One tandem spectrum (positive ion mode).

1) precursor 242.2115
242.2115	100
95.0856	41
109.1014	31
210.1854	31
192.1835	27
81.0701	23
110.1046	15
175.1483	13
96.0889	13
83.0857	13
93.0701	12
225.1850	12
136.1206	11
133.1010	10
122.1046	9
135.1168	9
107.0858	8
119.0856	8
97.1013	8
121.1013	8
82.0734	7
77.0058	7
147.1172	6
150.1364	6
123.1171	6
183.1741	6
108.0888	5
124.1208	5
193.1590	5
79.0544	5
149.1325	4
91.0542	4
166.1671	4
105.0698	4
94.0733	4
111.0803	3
Likely formula C14H27NO2 ([M+H]+, ion C14H28NO2+). Confidence 0.87. Elutes at 565 s.
Fragment ions: 79.0544 C6H7+; 81.0701 C6H9+; 83.0857 C6H11+; 91.0542 C7H7+; 93.0701 C7H9+; 95.0856 C7H11+; 97.1013 C7H13+; 105.0698 C8H9+; 107.0858 C8H11+; 109.1014 C8H13+; 111.0803 C7H11O+; 119.0856 C9H11+; 121.1013 C9H13+; 123.1171 C9H15+; 133.1010 C10H13+; 147.1172 C11H15+ (loss of C3H13NO2); 149.1325 C11H17+ (loss of C3H11NO2); 175.1483 C13H19+ (loss of CH9NO2); 183.1741 C12H23O+ (loss of C2H5NO); 193.1590 C13H21O+ (loss of CH7NO); 210.1854 C13H24NO+ (loss of CH4O); 225.1850 C14H25O2+ (loss of NH3); 242.2115 C14H28NO2+ (precursor)
Candidates for C14H27NO2 [M+H]+, with the chance of each: 0.42 methyl (Z)-13-aminotridec-8-enoate, COC(=O)CCCCCCC=CCCCCN; 0.58 something else

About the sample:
Source given for the study: environmental samples
Instrument: Q Exactive
Study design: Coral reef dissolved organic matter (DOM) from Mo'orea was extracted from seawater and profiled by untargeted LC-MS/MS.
Setting: coral reef, Mo'orea
Material: seawater DOM (PPL extract)
Method: Q Exactive LC-MS/MS, PPL extract
Dataset: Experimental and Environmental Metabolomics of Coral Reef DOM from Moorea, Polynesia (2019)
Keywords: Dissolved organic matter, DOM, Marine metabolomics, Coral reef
